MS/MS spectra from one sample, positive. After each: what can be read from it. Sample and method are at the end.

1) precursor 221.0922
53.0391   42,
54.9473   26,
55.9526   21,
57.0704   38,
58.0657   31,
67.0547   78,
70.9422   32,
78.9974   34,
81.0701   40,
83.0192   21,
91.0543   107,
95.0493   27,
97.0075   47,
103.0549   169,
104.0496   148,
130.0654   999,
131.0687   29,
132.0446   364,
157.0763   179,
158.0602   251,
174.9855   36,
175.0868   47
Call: Likely formula C11H12N2O3 ([M+H]+, ion C11H13N2O3+). Class: Indoles and derivatives. RT 1.8 min.
Ranked candidates for C11H12N2O3 [M+H]+: Oxindolylalanine, NC(CC1C(=O)Nc2ccccc21)C(=O)O, p=0.39; 2-amino-3-(3-hydroxyindol-3-yl)propanoic acid, NC(CC1(O)C=Nc2ccccc21)C(=O)O, p=0.05; 2-(3-amino-2-oxo-3,4-dihydro-1H-quinolin-4-yl)acetic acid, NC1C(=O)Nc2ccccc2C1CC(=O)O, p=0.04; NC1CC2(O)C(O)c3ccccc3N2C1=O (in silico), p=0.03; none of these, p=0.49
Assigned peaks: 53.0391: C4H5+; 67.0547: C5H7+; 81.0701: C6H9+; 91.0543: C7H7+; 103.0549: C8H7+; 104.0496: C7H6N+; 130.0654: C9H8N+ (C2H5NO3 lost); 132.0446: C8H6NO+ (C3H7NO2 lost); 157.0763: C10H9N2+ (CH2O2 + H2O lost); 158.0602: C10H8NO+ (CH5NO2 lost); 175.0868: C10H11N2O+ (CH2O2 lost)

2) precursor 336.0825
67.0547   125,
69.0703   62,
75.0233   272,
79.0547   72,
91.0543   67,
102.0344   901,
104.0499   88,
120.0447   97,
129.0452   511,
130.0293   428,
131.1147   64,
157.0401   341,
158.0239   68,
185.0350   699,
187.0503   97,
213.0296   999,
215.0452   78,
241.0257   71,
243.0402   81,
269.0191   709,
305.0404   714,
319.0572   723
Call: Ion C14H14N3O7+; neutral C14H13N3O7, RDBE 10; structure open. RT 1.8 min.
Assigned peaks: 67.0547: C5H7+; 69.0703: C5H9+; 79.0547: C6H7+; 91.0543: C7H7+; 102.0344: C7H4N+; 104.0499: C7H6N+; 120.0447: C7H6NO+; 129.0452: C8H5N2+; 157.0401: C9H5N2O+; 187.0503: C10H7N2O2+; 215.0452: C11H7N2O3+; 243.0402: C12H7N2O4+ (C2H7NO3 lost); 305.0404: C13H9N2O7+ (CH5N lost); 319.0572: C14H11N2O7+ (NH3 lost)

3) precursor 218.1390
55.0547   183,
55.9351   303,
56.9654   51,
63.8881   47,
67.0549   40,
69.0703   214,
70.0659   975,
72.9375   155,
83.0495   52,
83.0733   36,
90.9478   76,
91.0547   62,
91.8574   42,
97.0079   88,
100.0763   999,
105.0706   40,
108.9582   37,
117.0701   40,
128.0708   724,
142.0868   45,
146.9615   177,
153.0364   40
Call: Composition C10H20NO4+; not identified further. RT 1.8 min.
Assigned peaks: 55.0547: C4H7+; 67.0549: C5H7+; 69.0703: C5H9+; 70.0659: C4H8N+; 83.0495: C5H7O+; 91.0547: C7H7+; 100.0763: C5H10NO+; 117.0701: C9H9+; 128.0708: C6H10NO2+ (C4H10O2 lost); 142.0868: C7H12NO2+ (C3H8O2 lost)

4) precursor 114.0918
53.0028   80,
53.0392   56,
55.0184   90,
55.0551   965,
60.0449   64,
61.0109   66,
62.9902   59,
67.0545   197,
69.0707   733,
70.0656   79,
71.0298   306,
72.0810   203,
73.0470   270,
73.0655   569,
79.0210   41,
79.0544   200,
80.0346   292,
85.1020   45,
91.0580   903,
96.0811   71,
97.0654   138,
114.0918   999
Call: Composition C6H12NO+; not identified further. RT 1.9 min.
Assigned peaks: 53.0028: C3HO+ (C3H11N lost); 53.0392: C4H5+ (C2H7NO lost); 55.0184: C3H3O+ (C3H9N lost); 55.0551: C4H7+ (C2H5NO lost); 60.0449: C2H6NO+ (C4H6 lost); 67.0545: C5H7+ (CH5NO lost); 69.0707: C5H9+ (CH3NO lost); 70.0656: C4H8N+ (C2H4O lost); 72.0810: C4H10N+ (C2H2O lost); 73.0655: C4H9O+ (C2H3N lost); 79.0544: C6H7+ (H2O + NH3 lost); 96.0811: C6H10N+ (H2O lost); 97.0654: C6H9O+ (NH3 lost); 114.0918: C6H12NO+ precursor

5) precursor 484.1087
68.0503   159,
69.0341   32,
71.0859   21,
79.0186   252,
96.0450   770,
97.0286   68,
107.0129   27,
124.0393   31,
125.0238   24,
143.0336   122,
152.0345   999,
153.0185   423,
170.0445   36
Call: Composition C20H22NO13+; not identified further. RT 1.9 min.
Assigned peaks: 68.0503: C4H6N+; 79.0186: C5H3O+; 96.0450: C5H6NO+; 97.0286: C5H5O2+; 143.0336: C6H7O4+; 152.0345: C7H6NO3+; 153.0185: C7H5O4+

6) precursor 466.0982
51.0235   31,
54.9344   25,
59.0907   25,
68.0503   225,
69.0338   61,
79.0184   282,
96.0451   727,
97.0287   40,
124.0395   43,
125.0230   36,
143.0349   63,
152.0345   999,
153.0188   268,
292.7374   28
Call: Composition C20H20NO12+; not identified further. RT 1.9 min.
Assigned peaks: 68.0503: C4H6N+; 69.0338: C4H5O+; 79.0184: C5H3O+; 96.0451: C5H6NO+; 97.0287: C5H5O2+; 124.0395: C6H6NO2+; 143.0349: C6H7O4+; 152.0345: C7H6NO3+; 153.0188: C7H5O4+

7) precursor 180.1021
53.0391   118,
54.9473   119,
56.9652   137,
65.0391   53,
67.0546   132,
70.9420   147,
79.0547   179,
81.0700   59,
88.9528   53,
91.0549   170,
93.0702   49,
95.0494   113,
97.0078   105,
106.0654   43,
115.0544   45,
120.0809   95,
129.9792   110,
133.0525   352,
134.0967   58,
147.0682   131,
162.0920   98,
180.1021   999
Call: Composition C10H14NO2+; not identified further. RT 2.0 min.
Assigned peaks: 53.0391: C4H5+; 65.0391: C5H5+; 67.0546: C5H7+; 79.0547: C6H7+; 81.0700: C6H9+ (C4H5NO2 lost); 91.0549: C7H7+ (C3H7NO2 lost); 93.0702: C7H9+ (C3H5NO2 lost); 95.0494: C6H7O+ (C4H7NO lost); 106.0654: C7H8N+ (C3H6O2 lost); 115.0544: C9H7+ (CH7NO2 lost); 120.0809: C8H10N+ (C2H4O2 lost); 133.0525: C8H7NO+•; 134.0967: C9H12N+ (CH2O2 lost); 147.0682: C9H9NO+•; 162.0920: C10H12NO+ (H2O lost); 180.1021: C10H14NO2+ precursor

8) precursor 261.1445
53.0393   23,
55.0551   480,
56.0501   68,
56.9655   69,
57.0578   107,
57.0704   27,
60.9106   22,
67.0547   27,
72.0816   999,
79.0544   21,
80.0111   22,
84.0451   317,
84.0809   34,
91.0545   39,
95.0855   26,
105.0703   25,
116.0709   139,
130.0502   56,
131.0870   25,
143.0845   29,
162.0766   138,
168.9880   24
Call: Likely formula C11H20N2O5 ([M+H]+, ion C11H21N2O5+). Class: Carboxylic acids and derivatives. RT 2.0 min.
Ranked candidates for C11H20N2O5 [M+H]+: 2-[(2-amino-3-methylbutanoyl)amino]hexanedioic acid, CC(C)C(N)C(=O)NC(CCCC(=O)O)C(=O)O (in silico), p=0.06; COC(=O)CCC(NC(=O)C(N)C(C)C)C(=O)O, p=0.05; none of these, p=0.89
Assigned peaks: 55.0551: C4H7+; 56.0501: C3H6N+; 72.0816: C4H10N+; 84.0451: C4H6NO+; 116.0709: C5H10NO2+; 130.0502: C5H8NO3+; 162.0766: C6H12NO4+ (C5H9NO lost)

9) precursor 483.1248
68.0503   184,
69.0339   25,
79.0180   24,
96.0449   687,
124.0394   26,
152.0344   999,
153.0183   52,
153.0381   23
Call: Composition C20H23N2O12+; not identified further. Another ion of the same compound would help confirm this. RT 2.0 min.
Assigned peaks: 68.0503: C4H6N+; 96.0449: C5H6NO+; 152.0344: C7H6NO3+; 153.0183: C7H5O4+

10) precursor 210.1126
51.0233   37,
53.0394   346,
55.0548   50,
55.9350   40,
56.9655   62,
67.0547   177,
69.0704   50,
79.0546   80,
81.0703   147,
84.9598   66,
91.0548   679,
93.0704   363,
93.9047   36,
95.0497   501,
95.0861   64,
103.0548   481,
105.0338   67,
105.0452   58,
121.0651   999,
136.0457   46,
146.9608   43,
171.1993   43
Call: Composition C11H16NO3+; not identified further. RT 2.0 min.
Assigned peaks: 53.0394: C4H5+; 55.0548: C4H7+; 67.0547: C5H7+; 69.0704: C5H9+; 79.0546: C6H7+; 81.0703: C6H9+; 91.0548: C7H7+; 93.0704: C7H9+; 95.0497: C6H7O+; 95.0861: C7H11+; 103.0548: C8H7+; 105.0338: C7H5O+; 121.0651: C8H9O+ (C3H7NO2 lost)

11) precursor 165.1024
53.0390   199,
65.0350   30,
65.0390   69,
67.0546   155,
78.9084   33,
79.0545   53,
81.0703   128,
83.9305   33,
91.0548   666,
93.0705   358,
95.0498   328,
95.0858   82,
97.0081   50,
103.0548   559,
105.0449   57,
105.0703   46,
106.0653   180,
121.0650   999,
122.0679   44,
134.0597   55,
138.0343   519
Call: Composition C9H13N2O+; not identified further. RT 2.0 min.
Assigned peaks: 53.0390: C4H5+; 65.0390: C5H5+; 67.0546: C5H7+ (C4H6N2O lost); 79.0545: C6H7+ (C3H6N2O lost); 81.0703: C6H9+ (C3H4N2O lost); 91.0548: C7H7+ (C2H6N2O lost); 93.0705: C7H9+ (C2H4N2O lost); 95.0498: C6H7O+ (C3H6N2 lost); 95.0858: C7H11+ (C2H2N2O lost); 103.0548: C8H7+ (CH6N2O lost); 105.0449: C6H5N2+ (C3H8O lost); 105.0703: C8H9+ (CH4N2O lost); 106.0653: C7H8N+ (C2H5NO lost); 121.0650: C8H9O+ (CH4N2 lost); 134.0597: C8H8NO+ (CH5N lost)

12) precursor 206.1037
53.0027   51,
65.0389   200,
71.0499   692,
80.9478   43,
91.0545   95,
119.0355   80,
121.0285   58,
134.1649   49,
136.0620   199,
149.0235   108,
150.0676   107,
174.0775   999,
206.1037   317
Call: Composition C9H12N5O+; not identified further. Class: Imidazopyrimidines. RT 2.1 min.
Assigned peaks: 53.0027: C3HO+; 65.0389: C5H5+; 71.0499: C4H7O+; 119.0355: C5H3N4+ (C4H9NO lost); 136.0620: C5H6N5+ (C4H6O lost); 150.0676: C7H8N3O+ (C2H4N2 lost); 174.0775: C8H8N5+ (CH4O lost); 206.1037: C9H12N5O+ precursor

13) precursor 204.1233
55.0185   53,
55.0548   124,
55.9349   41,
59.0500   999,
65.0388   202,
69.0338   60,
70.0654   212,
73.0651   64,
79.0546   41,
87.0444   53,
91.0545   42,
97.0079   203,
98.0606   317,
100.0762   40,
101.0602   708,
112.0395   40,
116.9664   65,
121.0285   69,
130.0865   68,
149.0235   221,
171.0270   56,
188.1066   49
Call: Composition C9H18NO4+; not identified further. RT 2.1 min.
Assigned peaks: 55.0185: C3H3O+; 55.0548: C4H7+; 59.0500: C3H7O+; 65.0388: C5H5+; 69.0338: C4H5O+; 70.0654: C4H8N+; 73.0651: C4H9O+; 79.0546: C6H7+; 87.0444: C4H7O2+; 91.0545: C7H7+; 98.0606: C5H8NO+; 100.0762: C5H10NO+; 101.0602: C5H9O2+; 130.0865: C6H12NO2+ (C3H6O2 lost)

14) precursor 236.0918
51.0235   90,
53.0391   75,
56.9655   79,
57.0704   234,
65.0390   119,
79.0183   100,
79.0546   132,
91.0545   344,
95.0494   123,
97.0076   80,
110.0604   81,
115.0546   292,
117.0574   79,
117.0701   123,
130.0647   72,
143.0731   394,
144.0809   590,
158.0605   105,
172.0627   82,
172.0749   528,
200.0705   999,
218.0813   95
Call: Likely formula C12H13NO4 ([M+H]+, ion C12H14NO4+). RT 2.5 min.
Ranked candidates for C12H13NO4 [M+H]+: O=Cc1ccc(CO)n1Cc1ccc(CO)o1, p=0.07; 8-hydroxy-4-(1-hydroxyethyl)quinoline-2-carboxylic acid, CC(O)c1cc(C(=O)O)nc2c1C=CCC2O, p=0.07; none of these, p=0.86
Assigned peaks: 51.0235: C4H3+; 53.0391: C4H5+; 57.0704: C4H9+; 65.0390: C5H5+; 79.0183: C5H3O+; 79.0546: C6H7+; 91.0545: C7H7+; 95.0494: C6H7O+; 110.0604: C6H8NO+; 115.0546: C9H7+; 117.0701: C9H9+; 130.0647: C9H8N+; 143.0731: C10H9N+•; 144.0809: C10H10N+ (C2H4O4 lost); 158.0605: C10H8NO+ (C2H6O3 lost); 200.0705: C12H10NO2+ (2 H2O lost); 218.0813: C12H12NO3+ (H2O lost)

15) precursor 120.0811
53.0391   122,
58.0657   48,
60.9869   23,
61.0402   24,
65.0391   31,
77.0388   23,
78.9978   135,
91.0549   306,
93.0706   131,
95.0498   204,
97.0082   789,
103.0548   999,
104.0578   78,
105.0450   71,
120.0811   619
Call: Composition C8H10N+; not identified further. May be an in-source fragment. RT 2.6 min.
Assigned peaks: 53.0391: C4H5+ (C4H5N lost); 91.0549: C7H7+ (CH3N lost); 93.0706: C7H9+ (HCN lost); 103.0548: C8H7+ (NH3 lost); 120.0811: C8H10N+ precursor

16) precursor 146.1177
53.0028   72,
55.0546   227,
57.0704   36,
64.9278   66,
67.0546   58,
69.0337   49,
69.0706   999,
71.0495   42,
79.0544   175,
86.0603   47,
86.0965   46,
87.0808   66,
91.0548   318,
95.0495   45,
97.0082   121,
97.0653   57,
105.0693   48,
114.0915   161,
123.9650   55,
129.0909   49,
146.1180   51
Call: Composition C7H16NO2+; not identified further. RT 2.6 min.
Assigned peaks: 53.0028: C3HO+ (C4H15NO lost); 55.0546: C4H7+ (C3H9NO2 lost); 67.0546: C5H7+ (C2H9NO2 lost); 69.0337: C4H5O+ (C3H11NO lost); 69.0706: C5H9+ (C2H7NO2 lost); 71.0495: C4H7O+ (C3H9NO lost); 79.0544: C6H7+ (CH9NO2 lost); 86.0603: C4H8NO+ (C3H8O lost); 86.0965: C5H12N+ (C2H4O2 lost); 87.0808: C5H11O+ (C2H5NO lost); 97.0653: C6H9O+ (CH7NO lost); 114.0915: C6H12NO+ (CH4O lost); 129.0909: C7H13O2+ (NH3 lost); 146.1180: C7H16NO2+ precursor

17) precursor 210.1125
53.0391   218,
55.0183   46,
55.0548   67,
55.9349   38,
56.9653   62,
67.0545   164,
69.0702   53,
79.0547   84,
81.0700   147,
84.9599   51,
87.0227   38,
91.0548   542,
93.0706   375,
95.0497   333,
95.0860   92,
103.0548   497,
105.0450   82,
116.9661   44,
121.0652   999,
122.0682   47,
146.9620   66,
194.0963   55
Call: Composition C11H16NO3+; not identified further. RT 2.6 min.
Assigned peaks: 53.0391: C4H5+; 55.0183: C3H3O+; 55.0548: C4H7+; 67.0545: C5H7+; 69.0702: C5H9+; 79.0547: C6H7+; 81.0700: C6H9+; 91.0548: C7H7+; 93.0706: C7H9+; 95.0497: C6H7O+; 95.0860: C7H11+; 103.0548: C8H7+; 121.0652: C8H9O+ (C3H7NO2 lost)

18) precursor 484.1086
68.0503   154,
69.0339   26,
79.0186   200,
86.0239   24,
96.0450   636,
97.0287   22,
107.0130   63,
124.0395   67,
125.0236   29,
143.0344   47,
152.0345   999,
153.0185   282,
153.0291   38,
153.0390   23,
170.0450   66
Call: Composition C20H22NO13+; not identified further. RT 2.9 min.
Assigned peaks: 68.0503: C4H6N+; 79.0186: C5H3O+; 96.0450: C5H6NO+; 124.0395: C6H6NO2+; 143.0344: C6H7O4+; 152.0345: C7H6NO3+; 153.0185: C7H5O4+; 170.0450: C7H8NO4+

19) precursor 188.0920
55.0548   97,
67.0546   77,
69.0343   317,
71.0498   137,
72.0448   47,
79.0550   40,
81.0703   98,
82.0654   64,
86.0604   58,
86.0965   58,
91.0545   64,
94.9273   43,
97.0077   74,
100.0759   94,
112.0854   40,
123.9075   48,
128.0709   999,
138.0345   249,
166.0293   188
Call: Composition C8H14NO4+; not identified further. RT 3.6 min.
Assigned peaks: 55.0548: C4H7+; 67.0546: C5H7+; 69.0343: C4H5O+; 71.0498: C4H7O+; 72.0448: C3H6NO+; 79.0550: C6H7+; 81.0703: C6H9+; 82.0654: C5H8N+; 86.0604: C4H8NO+; 86.0965: C5H12N+; 91.0545: C7H7+ (CH7NO4 lost); 100.0759: C5H10NO+ (C3H4O3 lost); 128.0709: C6H10NO2+ (C2H4O2 lost)

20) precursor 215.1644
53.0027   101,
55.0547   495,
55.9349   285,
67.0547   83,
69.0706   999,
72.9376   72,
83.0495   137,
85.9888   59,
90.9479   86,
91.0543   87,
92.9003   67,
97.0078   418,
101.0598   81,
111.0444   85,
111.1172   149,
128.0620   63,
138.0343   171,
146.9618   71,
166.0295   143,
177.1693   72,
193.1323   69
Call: Composition C12H23O3+; not identified further. RT 3.7 min.
Assigned peaks: 53.0027: C3HO+; 55.0547: C4H7+; 67.0547: C5H7+; 69.0706: C5H9+; 83.0495: C5H7O+; 91.0543: C7H7+; 101.0598: C5H9O2+; 111.0444: C6H7O2+; 111.1172: C8H15+

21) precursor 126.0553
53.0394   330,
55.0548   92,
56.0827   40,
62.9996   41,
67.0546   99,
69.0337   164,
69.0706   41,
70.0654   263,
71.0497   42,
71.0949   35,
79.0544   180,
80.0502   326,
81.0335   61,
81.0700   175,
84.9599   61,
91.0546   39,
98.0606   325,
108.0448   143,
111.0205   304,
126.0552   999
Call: Composition C6H8NO2+; not identified further. RT 3.7 min.
Assigned peaks: 53.0394: C4H5+ (C2H3NO2 lost); 55.0548: C4H7+ (C2HNO2 lost); 67.0546: C5H7+ (CHNO2 lost); 69.0337: C4H5O+ (C2H3NO lost); 70.0654: C4H8N+ (C2O2 lost); 71.0497: C4H7O+ (C2HNO lost); 80.0502: C5H6N+ (CH2O2 lost); 81.0335: C5H5O+ (CH3NO lost); 98.0606: C5H8NO+ (CO lost); 108.0448: C6H6NO+ (H2O lost); 126.0552: C6H8NO2+ precursor

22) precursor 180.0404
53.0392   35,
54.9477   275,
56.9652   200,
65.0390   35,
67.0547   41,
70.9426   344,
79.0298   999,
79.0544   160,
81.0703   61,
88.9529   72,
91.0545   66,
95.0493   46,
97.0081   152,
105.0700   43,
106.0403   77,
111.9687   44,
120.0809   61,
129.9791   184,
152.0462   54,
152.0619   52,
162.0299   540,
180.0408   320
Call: Likely formula C7H5N3O3 ([M+H]+, ion C7H6N3O3+). RT 3.8 min.
Assigned peaks: 79.0298: C4H3N2+; 106.0403: C5H4N3+ (C2H2O3 lost); 152.0462: C6H6N3O2+ (CO lost); 162.0299: C7H4N3O2+ (H2O lost); 180.0408: C7H6N3O3+ precursor

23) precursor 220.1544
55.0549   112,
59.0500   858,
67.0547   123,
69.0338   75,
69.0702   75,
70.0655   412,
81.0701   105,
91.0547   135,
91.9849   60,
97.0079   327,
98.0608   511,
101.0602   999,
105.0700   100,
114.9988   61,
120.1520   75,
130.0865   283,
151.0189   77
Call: Composition C10H22NO4+; not identified further. RT 4.1 min.
Assigned peaks: 55.0549: C4H7+; 59.0500: C3H7O+; 67.0547: C5H7+; 69.0338: C4H5O+; 69.0702: C5H9+; 70.0655: C4H8N+; 81.0701: C6H9+; 91.0547: C7H7+; 98.0608: C5H8NO+; 101.0602: C5H9O2+; 105.0700: C8H9+; 130.0865: C6H12NO2+ (C4H10O2 lost)

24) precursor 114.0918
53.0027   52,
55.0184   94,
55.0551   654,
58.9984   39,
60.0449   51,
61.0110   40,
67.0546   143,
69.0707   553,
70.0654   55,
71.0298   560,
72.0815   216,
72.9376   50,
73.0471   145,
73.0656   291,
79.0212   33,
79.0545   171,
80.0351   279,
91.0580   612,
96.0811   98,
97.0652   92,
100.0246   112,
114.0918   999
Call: Composition C6H12NO+; not identified further. RT 4.3 min.
Assigned peaks: 53.0027: C3HO+ (C3H11N lost); 55.0184: C3H3O+ (C3H9N lost); 55.0551: C4H7+ (C2H5NO lost); 60.0449: C2H6NO+ (C4H6 lost); 67.0546: C5H7+ (CH5NO lost); 69.0707: C5H9+ (CH3NO lost); 70.0654: C4H8N+ (C2H4O lost); 72.0815: C4H10N+ (C2H2O lost); 73.0656: C4H9O+ (C2H3N lost); 79.0545: C6H7+ (H2O + NH3 lost); 96.0811: C6H10N+ (H2O lost); 97.0652: C6H9O+ (NH3 lost); 114.0918: C6H12NO+ precursor

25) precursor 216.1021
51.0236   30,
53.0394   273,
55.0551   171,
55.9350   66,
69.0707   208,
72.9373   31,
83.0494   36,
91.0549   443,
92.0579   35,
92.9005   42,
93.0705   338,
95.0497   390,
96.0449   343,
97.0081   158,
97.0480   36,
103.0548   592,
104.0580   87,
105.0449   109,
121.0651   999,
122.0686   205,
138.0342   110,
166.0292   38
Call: Composition C13H14NO2+; not identified further. RT 4.4 min.
Assigned peaks: 53.0394: C4H5+; 55.0551: C4H7+; 69.0707: C5H9+; 91.0549: C7H7+; 93.0705: C7H9+; 95.0497: C6H7O+; 96.0449: C5H6NO+; 103.0548: C8H7+; 121.0651: C8H9O+ (C5H5NO lost)

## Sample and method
MS platform: Thermo-Fisher Q-Orbitrap MS/MS
Preparation in this study: UHPLC-Q-Exactive Orbitrap MS/MS of Chinese medicine extracts.
Project: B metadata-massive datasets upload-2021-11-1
